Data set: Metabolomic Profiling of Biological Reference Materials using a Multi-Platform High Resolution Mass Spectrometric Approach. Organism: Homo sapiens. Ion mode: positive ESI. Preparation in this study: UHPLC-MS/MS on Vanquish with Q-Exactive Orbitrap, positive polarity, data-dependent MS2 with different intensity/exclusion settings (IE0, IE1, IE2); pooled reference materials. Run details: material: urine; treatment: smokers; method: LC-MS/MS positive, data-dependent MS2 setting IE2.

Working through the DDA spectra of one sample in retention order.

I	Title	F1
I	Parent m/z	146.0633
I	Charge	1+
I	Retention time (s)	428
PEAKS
  53.0389[34] [C4H5+]
  55.0545[559] [C4H7+]
  56.0496[34] [C3H6N+]
  58.9952[62] [C2H3S+]
  61.0108[546] [C2H5S+]
  65.0057[214] [CH5OS+]
  67.0542[28] [C5H7+]
  70.0652[81] [C4H8N+]
  72.0443[36] [C3H6NO+]
  75.0262[145] [C3H7S+]
  81.0334[146] [C5H5O+]
  82.0650[515] [C5H8N+]
  86.9897[24] [C3H3OS+]
  87.0262[471] [C4H7S+]
  98.0599[374] [C5H8NO+]
  100.0215[27] [C4H6NS+]
  100.0756[200] [C5H10NO+]
  101.0418[516] [C5H9S+]
  129.0367[163] [C6H9OS+]
  146.0632[999] [C6H12NOS+ (precursor)]
-> The ion is C6H12NOS+. Likely class: Sulfoxides.

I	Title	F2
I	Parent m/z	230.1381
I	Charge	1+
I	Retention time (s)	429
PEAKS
  85.0283[69] [C4H5O2+]
  112.0755[48] [C6H10NO+]
  130.0861[45] [C6H12NO2+]
  150.0547[999] [C8H8NO2+]
  184.0965[313] [C9H14NO3+]
  212.0913[44]
  230.1382[75] [C11H20NO4+ (precursor)]
-> The ion is C11H20NO4+.

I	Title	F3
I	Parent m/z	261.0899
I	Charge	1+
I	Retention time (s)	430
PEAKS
  69.0698[47] [C5H9+]
  116.0705[40] [C5H10NO2+]
  140.0703[56] [C7H10NO2+]
  172.0424[999] [C7H10NO2S+]
  215.0845[93] [C9H15N2O2S+]
  244.0631[114] [C10H14NO4S+]
  261.0897[150] [C10H17N2O4S+ (precursor)]
-> C10H17N2O4S+; most likely C10H16N2O4S as [M+H]+. No structure assigned. Likely class: Carboxylic acids and derivatives.

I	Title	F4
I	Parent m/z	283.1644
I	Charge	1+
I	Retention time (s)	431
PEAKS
  100.0755[999] [C5H10NO+]
  137.0456[60]
  151.0613[80]
  169.1333[887] [C9H17N2O+]
  174.0909[52] [C11H12NO+]
  186.0910[53] [C12H12NO+]
  254.0475[160]
  266.0475[135]
  266.1382[49] [C14H20NO4+]
  283.1646[731] [C14H23N2O4+ (precursor)]
-> The ion is C14H23N2O4+.

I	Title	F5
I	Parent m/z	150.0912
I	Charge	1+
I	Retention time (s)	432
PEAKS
  104.0493[114] [C7H6N+]
  122.0192[6]
  122.0600[18] [C7H8NO+]
  150.0911[999] [C9H12NO+ (precursor)]
-> C9H12NO+; most likely C9H11NO as [M+H]+. No structure assigned.
Chance of each structure for C9H11NO [M+H]+: ethyl benzenecarboximidate, CCOC(=N)c1ccccc1 (0.14); not listed (0.86)

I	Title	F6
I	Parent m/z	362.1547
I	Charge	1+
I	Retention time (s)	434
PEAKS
  70.0287[76] [C3H4NO+]
  70.0653[218] [C4H8N+]
  72.0807[123] [C4H10N+]
  84.0444[113] [C4H6NO+]
  102.0551[200] [C4H8NO2+]
  118.0856[137] [C5H12NO2+]
  130.0498[108] [C5H8NO3+]
  172.0599[80] [C7H10NO4+]
  182.0445[126] [C8H8NO4+]
  186.0546[763] [C11H8NO2+]
  186.0910[108] [C12H12NO+]
  199.0704[165] [C8H11N2O4+]
  217.0815[999] [C8H13N2O5+]
  217.1026[42]
  228.0498[81] [C9H10NO6+]
  229.1184[108] [C10H17N2O4+]
  245.0764[699] [C9H13N2O6+]
  362.1598[46]
-> C14H24N3O8+; most likely C14H23N3O8 as [M+H]+. No structure assigned.
Chance of each structure for C14H23N3O8 [M+H]+: Asp-Glu-Val, CC(C)C(NC(=O)C(CCC(=O)O)NC(=O)C(N)CC(=O)O)C(=O)O (0.48); not listed (0.52)

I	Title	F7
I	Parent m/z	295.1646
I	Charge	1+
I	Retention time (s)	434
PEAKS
  84.0806[70] [C5H10N+]
  100.0755[55] [C5H10NO+]
  114.0659[24]
  114.1277[14] [C7H16N+]
  121.0282[192] [C7H5O2+]
  129.1020[12] [C6H13N2O+]
  129.1385[19] [C7H17N2+]
  130.0862[41] [C6H12NO2+]
  130.1224[15] [C7H16NO+]
  169.1332[59] [C9H17N2O+]
  175.1439[265] [C8H19N2O2+]
  249.1594[16] [C14H21N2O2+]
  250.0290[22]
  267.1693[13] [C14H23N2O3+]
  277.1538[29] [C15H21N2O3+]
  295.1646[999] [C15H23N2O4+ (precursor)]
-> C15H23N2O4+; most likely C15H22N2O4 as [M+H]+. No structure assigned.

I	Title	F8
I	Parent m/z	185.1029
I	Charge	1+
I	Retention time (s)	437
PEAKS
  70.0652[24] [C4H8N+]
  139.1227[71]
  141.0655[22] [C6H9N2O2+]
  167.0810[34]
  169.0713[36] [C6H9N4O2+]
  170.0796[553] [C6H10N4O2+•]
  185.1031[999] [C7H13N4O2+ (precursor)]
-> The ion is C7H13N4O2+. Possibly formed in the source.
